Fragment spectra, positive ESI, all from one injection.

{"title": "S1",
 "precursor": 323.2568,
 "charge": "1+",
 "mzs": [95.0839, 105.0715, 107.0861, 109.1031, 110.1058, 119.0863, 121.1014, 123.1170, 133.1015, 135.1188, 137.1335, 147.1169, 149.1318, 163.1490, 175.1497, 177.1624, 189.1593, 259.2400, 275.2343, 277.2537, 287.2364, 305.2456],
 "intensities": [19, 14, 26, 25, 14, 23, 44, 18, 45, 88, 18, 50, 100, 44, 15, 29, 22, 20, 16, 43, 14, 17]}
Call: Composition C20H35O3+; not identified further. It comes off at 4.4 min.
Peak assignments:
- 287.2364 = C20H31O+ (2 H2O lost)
- 277.2537 = C19H33O+ (CH2O2 lost)
- 163.1490 = C12H19+ (C8H16O3 lost)
- 149.1318 = C11H17+ (C9H18O3 lost)
- 147.1169 = C11H15+ (C9H20O3 lost)
- 137.1335 = C10H17+ (C10H18O3 lost)
- 133.1015 = C10H13+ (C10H22O3 lost)
- 123.1170 = C9H15+
- 121.1014 = C9H13+
- 119.0863 = C9H11+
- 107.0861 = C8H11+

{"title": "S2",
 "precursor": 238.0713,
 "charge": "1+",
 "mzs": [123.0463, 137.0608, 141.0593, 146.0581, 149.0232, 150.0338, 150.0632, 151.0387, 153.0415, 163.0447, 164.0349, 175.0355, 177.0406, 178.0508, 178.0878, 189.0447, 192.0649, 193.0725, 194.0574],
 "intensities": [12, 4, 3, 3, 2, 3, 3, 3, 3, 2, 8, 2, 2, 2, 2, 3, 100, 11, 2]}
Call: C11H12NO5+; most likely C11H11NO5 as [M+H]+. No structure assigned. Class: Carboxylic acids and derivatives. It comes off at 2.3 min.
Candidates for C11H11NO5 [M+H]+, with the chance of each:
- 0.19 CC(C(=O)O)N1Cc2c(O)cc(O)cc2C1=O (in silico)
- 0.81 none of these
Peak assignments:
- 192.0649 = C10H10NO3+ (CH2O2 lost)
- 164.0349 = C8H6NO3+ (C3H6O2 lost)

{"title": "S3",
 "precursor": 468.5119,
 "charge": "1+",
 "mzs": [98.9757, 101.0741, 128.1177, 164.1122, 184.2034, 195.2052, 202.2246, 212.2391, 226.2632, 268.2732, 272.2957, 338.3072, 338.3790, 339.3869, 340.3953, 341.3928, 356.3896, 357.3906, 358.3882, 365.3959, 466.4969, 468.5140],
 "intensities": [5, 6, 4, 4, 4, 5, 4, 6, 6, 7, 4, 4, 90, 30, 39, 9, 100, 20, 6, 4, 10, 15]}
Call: Composition C31H66NO+; not identified further. It comes off at 10.4 min.
Peak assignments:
- 468.5140 = C31H66NO+ precursor
- 356.3896 = C23H50NO+ (C8H16 lost)
- 340.3953 = C23H50N+ (C8H16O lost)
- 338.3790 = C23H48N+ (C8H18O lost)
- 272.2957 = C17H38NO+ (C14H28 lost)

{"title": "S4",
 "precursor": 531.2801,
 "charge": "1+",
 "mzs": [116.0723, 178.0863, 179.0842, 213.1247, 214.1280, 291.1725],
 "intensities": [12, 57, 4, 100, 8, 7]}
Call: C27H39N4O7+; most likely C27H38N4O7 as [M+H]+. No structure assigned. Class: Polypeptides. It comes off at 3.1 min.
Peak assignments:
- 291.1725 = C16H23N2O3+
- 213.1247 = C10H17N2O3+
- 178.0863 = C10H12NO2+

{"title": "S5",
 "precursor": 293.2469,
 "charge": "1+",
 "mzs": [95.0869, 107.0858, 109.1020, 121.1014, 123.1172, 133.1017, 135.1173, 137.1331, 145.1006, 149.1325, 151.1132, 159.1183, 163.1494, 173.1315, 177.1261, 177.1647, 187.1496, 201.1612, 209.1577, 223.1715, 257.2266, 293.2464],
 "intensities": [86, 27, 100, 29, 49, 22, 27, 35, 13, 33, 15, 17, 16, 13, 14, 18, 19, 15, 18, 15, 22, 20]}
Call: Composition C19H33O2+; not identified further. It comes off at 5.7 min.
Peak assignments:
- 293.2464 = C19H33O2+ precursor
- 257.2266 = C19H29+ (2 H2O lost)
- 177.1647 = C13H21+ (C6H12O2 lost)
- 163.1494 = C12H19+ (C7H14O2 lost)
- 149.1325 = C11H17+ (C8H16O2 lost)
- 145.1006 = C11H13+ (C8H20O2 lost)
- 137.1331 = C10H17+ (C9H16O2 lost)
- 135.1173 = C10H15+ (C9H18O2 lost)
- 133.1017 = C10H13+ (C9H20O2 lost)
- 123.1172 = C9H15+ (C10H18O2 lost)
- 121.1014 = C9H13+ (C10H20O2 lost)
- 109.1020 = C8H13+ (C11H20O2 lost)
- 107.0858 = C8H11+ (C11H22O2 lost)

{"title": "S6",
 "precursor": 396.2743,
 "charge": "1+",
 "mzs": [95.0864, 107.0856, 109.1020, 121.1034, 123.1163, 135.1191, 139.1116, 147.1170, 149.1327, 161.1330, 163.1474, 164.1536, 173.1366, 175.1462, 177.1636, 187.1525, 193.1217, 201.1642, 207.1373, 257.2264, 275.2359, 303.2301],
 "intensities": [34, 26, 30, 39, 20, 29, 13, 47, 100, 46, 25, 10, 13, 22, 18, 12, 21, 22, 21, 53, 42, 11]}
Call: Composition C22H38NO5+; not identified further. It comes off at 5.1 min.
Peak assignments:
- 275.2359 = C19H31O+ (C3H7NO4 lost)
- 257.2264 = C19H29+ (C3H9NO5 lost)
- 207.1373 = C13H19O2+ (C9H19NO3 lost)
- 201.1642 = C15H21+ (C7H17NO5 lost)
- 193.1217 = C12H17O2+
- 177.1636 = C13H21+
- 161.1330 = C12H17+
- 149.1327 = C11H17+
- 147.1170 = C11H15+
- 139.1116 = C9H15O+
- 123.1163 = C9H15+
- 109.1020 = C8H13+
- 107.0856 = C8H11+
- 95.0864 = C7H11+

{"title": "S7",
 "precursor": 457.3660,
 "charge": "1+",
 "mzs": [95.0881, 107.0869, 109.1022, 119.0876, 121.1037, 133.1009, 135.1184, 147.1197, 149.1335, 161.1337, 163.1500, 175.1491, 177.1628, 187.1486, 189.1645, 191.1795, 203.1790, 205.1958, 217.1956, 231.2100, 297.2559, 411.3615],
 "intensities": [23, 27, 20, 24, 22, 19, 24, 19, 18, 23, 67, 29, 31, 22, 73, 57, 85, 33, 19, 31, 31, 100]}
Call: C30H49O3+; most likely C30H48O3 as [M+H]+. No structure assigned. Class: Prenol lipids. It comes off at 7.2 min.
Candidates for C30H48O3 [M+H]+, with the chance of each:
- 0.30 Oleanolic acid, CC1(C)CCC2(C(=O)O)CCC3(C)C(=CCC4C5(C)CCC(O)C(C)(C)C5CCC43C)C2C1
- 0.15 Ursolic acid, CC1CCC2(C(=O)O)CCC3(C)C(=CCC4C5(C)CCC(O)C(C)(C)C5CCC43C)C2C1C
- 0.08 CC(C)=C1CCC2(C(=O)O)CCC3(C)C(CCC4C5(C)CCC(O)C(C)(C)C5CCC43C)C12
- 0.04 28-oxoallobetulin, CC1(C)CCC23CCC4(C)C(CCC5C6(C)CCC(O)C(C)(C)C6CCC54C)C2C1OC3=O
- 0.03 Maprounic acid, CC1(C)CCC2(C(=O)O)CC=C3C(C)(CCC4C3(C)CCC3C(C)(C)C(O)CCC43C)C2C1
- 0.40 none of these
Peak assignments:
- 411.3615 = C29H47O+ (CH2O2 lost)
- 231.2100 = C17H27+
- 217.1956 = C16H25+
- 205.1958 = C15H25+
- 203.1790 = C15H23+
- 191.1795 = C14H23+
- 189.1645 = C14H21+
- 187.1486 = C14H19+
- 175.1491 = C13H19+
- 161.1337 = C12H17+
- 149.1335 = C11H17+
- 133.1009 = C10H13+
- 109.1022 = C8H13+

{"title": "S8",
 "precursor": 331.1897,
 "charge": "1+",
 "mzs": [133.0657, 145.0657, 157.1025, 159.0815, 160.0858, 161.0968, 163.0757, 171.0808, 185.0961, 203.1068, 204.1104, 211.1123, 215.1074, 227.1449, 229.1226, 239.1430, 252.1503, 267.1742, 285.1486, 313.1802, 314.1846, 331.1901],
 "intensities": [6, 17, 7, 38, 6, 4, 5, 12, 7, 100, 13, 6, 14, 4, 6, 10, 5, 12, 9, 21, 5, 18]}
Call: Composition C20H27O4+; not identified further. Class: Prenol lipids. It comes off at 4.5 min.
Peak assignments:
- 331.1901 = C20H27O4+ precursor
- 313.1802 = C20H25O3+ (H2O lost)
- 285.1486 = C18H21O3+ (C2H6O lost)
- 267.1742 = C19H23O+ (CH2O2 + H2O lost)
- 239.1430 = C17H19O+ (C3H8O3 lost)
- 229.1226 = C15H17O2+ (C5H10O2 lost)
- 215.1074 = C14H15O2+ (C6H12O2 lost)
- 211.1123 = C15H15O+ (C5H12O3 lost)
- 203.1068 = C13H15O2+ (C7H12O2 lost)
- 185.0961 = C13H13O+ (C7H14O3 lost)
- 171.0808 = C12H11O+ (C8H16O3 lost)
- 163.0757 = C10H11O2+ (C10H16O2 lost)
- 161.0968 = C11H13O+ (C9H14O3 lost)
- 159.0815 = C11H11O+ (C9H16O3 lost)
- 145.0657 = C10H9O+ (C10H18O3 lost)
- 133.0657 = C9H9O+ (C11H18O3 lost)

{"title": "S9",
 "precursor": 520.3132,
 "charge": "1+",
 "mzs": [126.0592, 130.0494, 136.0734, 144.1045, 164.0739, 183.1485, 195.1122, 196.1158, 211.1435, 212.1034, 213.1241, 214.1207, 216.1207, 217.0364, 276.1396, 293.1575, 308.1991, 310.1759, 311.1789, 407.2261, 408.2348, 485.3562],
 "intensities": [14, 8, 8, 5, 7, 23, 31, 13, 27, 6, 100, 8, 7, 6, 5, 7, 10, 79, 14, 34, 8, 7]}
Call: C26H42N5O6+; most likely C26H41N5O6 as [M+H]+. No structure assigned. Class: Polypeptides. It comes off at 2.7 min.
Candidates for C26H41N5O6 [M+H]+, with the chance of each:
- 0.12 CCC(C)C(N)C(=O)N1CCCC1C(=O)N1CCCC1C(=O)N1CCCC1C(=O)N1CCCC1C(=O)O (in silico)
- 0.08 CC(C)CC(N)C(=O)N1CCCC1C(=O)N1CCCC1C(=O)N1CCCC1C(=O)N1CCCC1C(=O)O (in silico)
- 0.80 none of these
Peak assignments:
- 310.1759 = C15H24N3O4+
- 276.1396 = C19H18NO+
- 217.0364 = C9H5N4O3+
- 213.1241 = C10H17N2O3+
- 212.1034 = C9H14N3O3+
- 211.1435 = C11H19N2O2+
- 195.1122 = C10H15N2O2+
- 130.0494 = C5H8NO3+

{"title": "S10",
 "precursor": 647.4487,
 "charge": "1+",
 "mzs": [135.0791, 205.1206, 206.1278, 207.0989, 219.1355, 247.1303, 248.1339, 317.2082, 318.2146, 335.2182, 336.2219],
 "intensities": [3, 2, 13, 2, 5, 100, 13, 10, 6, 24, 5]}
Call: Composition C36H64NaO8+; not identified further. It comes off at 6.1 min.
Peak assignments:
- 335.2182 = C18H32NaO4+
- 317.2082 = C18H30NaO3+
- 247.1303 = C13H20NaO3+
- 219.1355 = C12H20NaO2+

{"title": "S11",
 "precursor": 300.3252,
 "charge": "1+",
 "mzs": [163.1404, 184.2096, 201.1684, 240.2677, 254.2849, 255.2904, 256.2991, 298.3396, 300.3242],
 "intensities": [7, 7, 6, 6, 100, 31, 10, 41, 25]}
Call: Composition C19H42NO+; not identified further. It comes off at 9.4 min.
Peak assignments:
- 300.3242 = C19H42NO+ precursor
- 256.2991 = C17H38N+ (C2H4O lost)
- 254.2849 = C17H36N+ (C2H6O lost)
- 240.2677 = C16H34N+ (C3H8O lost)

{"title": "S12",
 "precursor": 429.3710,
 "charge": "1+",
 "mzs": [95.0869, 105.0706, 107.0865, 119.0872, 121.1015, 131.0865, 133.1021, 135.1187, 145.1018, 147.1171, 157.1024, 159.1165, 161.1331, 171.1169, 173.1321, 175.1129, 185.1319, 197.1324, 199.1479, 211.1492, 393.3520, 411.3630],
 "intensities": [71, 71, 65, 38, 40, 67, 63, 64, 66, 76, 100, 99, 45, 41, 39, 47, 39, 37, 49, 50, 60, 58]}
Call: Composition C29H49O2+; not identified further. Class: Steroids and steroid derivatives. It comes off at 8.6 min.
Peak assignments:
- 411.3630 = C29H47O+ (H2O lost)
- 393.3520 = C29H45+ (2 H2O lost)
- 211.1492 = C16H19+
- 199.1479 = C15H19+
- 197.1324 = C15H17+
- 185.1319 = C14H17+
- 175.1129 = C12H15O+
- 173.1321 = C13H17+
- 171.1169 = C13H15+
- 161.1331 = C12H17+
- 159.1165 = C12H15+
- 157.1024 = C12H13+
- 147.1171 = C11H15+
- 145.1018 = C11H13+
- 133.1021 = C10H13+
- 131.0865 = C10H11+
- 121.1015 = C9H13+
- 107.0865 = C8H11+
- 105.0706 = C8H9+

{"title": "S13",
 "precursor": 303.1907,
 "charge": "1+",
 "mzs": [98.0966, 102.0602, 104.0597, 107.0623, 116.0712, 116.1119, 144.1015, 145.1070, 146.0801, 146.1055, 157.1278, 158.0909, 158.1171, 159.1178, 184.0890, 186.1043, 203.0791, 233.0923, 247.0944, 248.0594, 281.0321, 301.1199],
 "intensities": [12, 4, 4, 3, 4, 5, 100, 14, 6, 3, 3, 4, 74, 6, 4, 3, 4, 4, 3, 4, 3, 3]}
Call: C14H27N2O5+; most likely C14H26N2O5 as [M+H]+. No structure assigned. Class: Carboxylic acids and derivatives. It comes off at 2.2 min.
Peak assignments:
- 158.1171 = C8H16NO2+ (C6H11NO3 lost)
- 144.1015 = C7H14NO2+ (C7H13NO3 lost)
- 98.0966 = C6H12N+

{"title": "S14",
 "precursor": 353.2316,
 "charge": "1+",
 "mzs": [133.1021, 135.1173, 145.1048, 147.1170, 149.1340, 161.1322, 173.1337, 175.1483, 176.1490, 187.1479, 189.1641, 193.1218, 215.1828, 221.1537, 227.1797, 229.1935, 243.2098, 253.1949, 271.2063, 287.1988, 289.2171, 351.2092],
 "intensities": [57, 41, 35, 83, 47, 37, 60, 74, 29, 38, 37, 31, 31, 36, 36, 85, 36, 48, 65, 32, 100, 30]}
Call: C20H33O5+; most likely C20H32O5 as [M+H]+. No structure assigned. It comes off at 4.7 min.
Peak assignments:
- 289.2171 = C19H29O2+ (CH2O2 + H2O lost)
- 271.2063 = C19H27O+ (CH6O4 lost)
- 253.1949 = C19H25+ (CH8O5 lost)
- 243.2098 = C18H27+ (C2H6O5 lost)
- 227.1797 = C17H23+ (C3H10O5 lost)
- 221.1537 = C14H21O2+ (C6H12O3 lost)
- 193.1218 = C12H17O2+ (C8H16O3 lost)
- 189.1641 = C14H21+ (C6H12O5 lost)
- 187.1479 = C14H19+ (C6H14O5 lost)
- 175.1483 = C13H19+ (C7H14O5 lost)
- 173.1337 = C13H17+ (C7H16O5 lost)
- 161.1322 = C12H17+ (C8H16O5 lost)
- 147.1170 = C11H15+
- 135.1173 = C10H15+
- 133.1021 = C10H13+

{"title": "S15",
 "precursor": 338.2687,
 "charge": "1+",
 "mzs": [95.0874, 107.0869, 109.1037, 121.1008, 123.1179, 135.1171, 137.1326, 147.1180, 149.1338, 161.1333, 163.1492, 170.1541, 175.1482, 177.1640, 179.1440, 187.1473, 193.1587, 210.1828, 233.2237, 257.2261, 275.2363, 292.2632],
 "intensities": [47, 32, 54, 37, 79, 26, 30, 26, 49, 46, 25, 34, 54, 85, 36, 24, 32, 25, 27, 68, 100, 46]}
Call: Composition C20H36NO3+; not identified further. It comes off at 5.1 min.
Peak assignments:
- 292.2632 = C19H34NO+ (CH2O2 lost)
- 275.2363 = C19H31O+ (CH5NO2 lost)
- 257.2261 = C19H29+ (CH7NO3 lost)
- 193.1587 = C13H21O+ (C7H15NO2 lost)
- 179.1440 = C12H19O+ (C8H17NO2 lost)
- 177.1640 = C13H21+ (C7H15NO3 lost)
- 175.1482 = C13H19+ (C7H17NO3 lost)
- 170.1541 = C10H20NO+ (C10H16O2 lost)
- 163.1492 = C12H19+ (C8H17NO3 lost)
- 161.1333 = C12H17+ (C8H19NO3 lost)
- 147.1180 = C11H15+ (C9H21NO3 lost)
- 137.1326 = C10H17+
- 135.1171 = C10H15+
- 123.1179 = C9H15+
- 121.1008 = C9H13+

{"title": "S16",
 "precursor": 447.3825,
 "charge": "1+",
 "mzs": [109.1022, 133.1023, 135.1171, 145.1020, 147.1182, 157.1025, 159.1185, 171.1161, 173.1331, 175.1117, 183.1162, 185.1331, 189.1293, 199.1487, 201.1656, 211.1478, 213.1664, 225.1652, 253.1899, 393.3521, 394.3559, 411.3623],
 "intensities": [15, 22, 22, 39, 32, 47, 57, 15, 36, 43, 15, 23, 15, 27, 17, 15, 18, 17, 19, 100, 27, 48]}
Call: C29H51O3+; most likely C29H50O3 as [M+H]+. No structure assigned. Class: Steroids and steroid derivatives. It comes off at 8.7 min.
Peak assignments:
- 411.3623 = C29H47O+ (2 H2O lost)
- 393.3521 = C29H45+ (3 H2O lost)
- 225.1652 = C17H21+
- 211.1478 = C16H19+
- 199.1487 = C15H19+
- 185.1331 = C14H17+
- 183.1162 = C14H15+
- 175.1117 = C12H15O+
- 173.1331 = C13H17+
- 145.1020 = C11H13+
- 135.1171 = C10H15+
- 133.1023 = C10H13+
- 109.1022 = C8H13+

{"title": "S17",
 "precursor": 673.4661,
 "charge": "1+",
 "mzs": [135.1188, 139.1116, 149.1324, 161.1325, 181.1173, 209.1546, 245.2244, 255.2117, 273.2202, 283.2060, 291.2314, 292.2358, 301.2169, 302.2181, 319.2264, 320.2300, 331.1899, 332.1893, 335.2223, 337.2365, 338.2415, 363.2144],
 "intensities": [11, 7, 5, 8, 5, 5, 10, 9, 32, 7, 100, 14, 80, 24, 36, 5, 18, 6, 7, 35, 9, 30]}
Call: Composition C40H65O8+; not identified further. It comes off at 5.5 min.
Peak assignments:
- 337.2365 = C20H33O4+
- 335.2223 = C20H31O4+
- 331.1899 = C20H27O4+
- 319.2264 = C20H31O3+
- 301.2169 = C20H29O2+
- 291.2314 = C19H31O2+
- 283.2060 = C20H27O+
- 273.2202 = C19H29O+
- 255.2117 = C19H27+
- 209.1546 = C13H21O2+
- 161.1325 = C12H17+
- 149.1324 = C11H17+
- 139.1116 = C9H15O+

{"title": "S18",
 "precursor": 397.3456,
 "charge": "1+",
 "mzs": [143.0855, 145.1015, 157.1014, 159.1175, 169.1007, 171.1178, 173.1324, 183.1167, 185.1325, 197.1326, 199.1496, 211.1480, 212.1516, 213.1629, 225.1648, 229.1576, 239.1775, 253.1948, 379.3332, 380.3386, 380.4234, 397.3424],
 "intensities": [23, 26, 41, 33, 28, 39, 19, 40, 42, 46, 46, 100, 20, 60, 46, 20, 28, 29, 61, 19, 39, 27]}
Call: Composition C28H45O+; not identified further. Class: Steroids and steroid derivatives. It comes off at 8.3 min.
Peak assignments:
- 253.1948 = C19H25+ (C9H20O lost)
- 225.1648 = C17H21+ (C11H24O lost)
- 211.1480 = C16H19+ (C12H26O lost)
- 199.1496 = C15H19+ (C13H26O lost)
- 197.1326 = C15H17+
- 185.1325 = C14H17+
- 183.1167 = C14H15+
- 173.1324 = C13H17+
- 171.1178 = C13H15+
- 169.1007 = C13H13+
- 159.1175 = C12H15+
- 157.1014 = C12H13+
- 145.1015 = C11H13+
- 143.0855 = C11H11+

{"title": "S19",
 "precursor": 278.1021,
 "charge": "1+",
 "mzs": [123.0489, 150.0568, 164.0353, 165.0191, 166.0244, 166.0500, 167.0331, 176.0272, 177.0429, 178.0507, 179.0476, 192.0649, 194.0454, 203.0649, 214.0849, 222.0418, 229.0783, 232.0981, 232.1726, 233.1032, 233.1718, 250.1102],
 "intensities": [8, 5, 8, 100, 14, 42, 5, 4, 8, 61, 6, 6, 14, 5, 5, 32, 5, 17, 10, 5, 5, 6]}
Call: Composition C14H16NO5+; not identified further. It comes off at 3.7 min.
Peak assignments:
- 232.0981 = C13H14NO3+ (CH2O2 lost)
- 194.0454 = C9H8NO4+ (C5H8O lost)
- 192.0649 = C10H10NO3+ (C4H6O2 lost)
- 178.0507 = C9H8NO3+ (C5H8O2 lost)
- 166.0500 = C8H8NO3+ (C6H8O2 lost)
- 165.0191 = C8H5O4+ (C6H11NO lost)
- 164.0353 = C8H6NO3+ (C6H10O2 lost)

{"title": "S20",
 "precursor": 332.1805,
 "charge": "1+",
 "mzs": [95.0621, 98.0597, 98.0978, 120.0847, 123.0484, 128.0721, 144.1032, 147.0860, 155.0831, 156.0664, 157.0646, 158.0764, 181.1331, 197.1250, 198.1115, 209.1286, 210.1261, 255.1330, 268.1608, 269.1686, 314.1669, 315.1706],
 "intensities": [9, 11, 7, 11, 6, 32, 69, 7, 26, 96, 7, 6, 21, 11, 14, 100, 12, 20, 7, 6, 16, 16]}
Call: C14H26N3O6+; most likely C14H25N3O6 as [M+H]+. No structure assigned. It comes off at 2.3 min.
Peak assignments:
- 255.1330 = C12H19N2O4+ (C2H7NO2 lost)
- 210.1261 = C12H18O3+•
- 209.1286 = C11H17N2O2+ (C3H9NO4 lost)
- 181.1331 = C10H17N2O+ (C4H9NO5 lost)
- 157.0646 = C11H9O+ (C3H17N3O5 lost)
- 156.0664 = C7H10NO3+ (C7H16N2O3 lost)
- 98.0597 = C5H8NO+

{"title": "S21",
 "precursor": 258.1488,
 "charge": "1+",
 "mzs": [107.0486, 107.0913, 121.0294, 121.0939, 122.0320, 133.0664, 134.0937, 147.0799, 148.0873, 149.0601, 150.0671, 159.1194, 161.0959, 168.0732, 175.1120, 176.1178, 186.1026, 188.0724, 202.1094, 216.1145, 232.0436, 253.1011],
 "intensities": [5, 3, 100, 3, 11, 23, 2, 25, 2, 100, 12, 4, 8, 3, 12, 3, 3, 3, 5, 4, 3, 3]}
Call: Ion formula probably C16H20NO2+. It comes off at 5.3 min.
Peak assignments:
- 175.1120 = C12H15O+ (C4H5NO lost)
- 161.0959 = C11H13O+ (C5H7NO lost)
- 150.0671 = C9H10O2+•
- 149.0601 = C9H9O2+ (C7H11N lost)
- 147.0799 = C10H11O+ (C6H9NO lost)
- 121.0294 = C7H5O2+ (C9H15N lost)
- 107.0486 = C7H7O+ (C9H13NO lost)

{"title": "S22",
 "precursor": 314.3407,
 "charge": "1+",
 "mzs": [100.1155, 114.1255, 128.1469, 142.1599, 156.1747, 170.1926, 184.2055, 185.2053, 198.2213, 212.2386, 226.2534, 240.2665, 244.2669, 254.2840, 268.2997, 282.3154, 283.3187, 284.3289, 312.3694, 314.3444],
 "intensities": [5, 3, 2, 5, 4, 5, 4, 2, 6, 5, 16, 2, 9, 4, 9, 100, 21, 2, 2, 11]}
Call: C20H44NO+; most likely C20H43NO as [M+H]+. No structure assigned. It comes off at 9.8 min.
Peak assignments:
- 314.3444 = C20H44NO+ precursor
- 282.3154 = C19H40N+ (CH4O lost)
- 268.2997 = C18H38N+ (C2H6O lost)
- 226.2534 = C15H32N+ (C5H12O lost)
- 212.2386 = C14H30N+ (C6H14O lost)
- 198.2213 = C13H28N+ (C7H16O lost)
- 184.2055 = C12H26N+ (C8H18O lost)
- 142.1599 = C9H20N+ (C11H24O lost)

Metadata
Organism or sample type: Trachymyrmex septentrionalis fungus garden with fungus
Mass spectrometer: maXis
Sample metadata: material: fungus garden; strain: JKS1884; method: C18 reverse phase, ESI positive, maXis Q-TOF; extract: dichloromethane-methanol 2:1
Study: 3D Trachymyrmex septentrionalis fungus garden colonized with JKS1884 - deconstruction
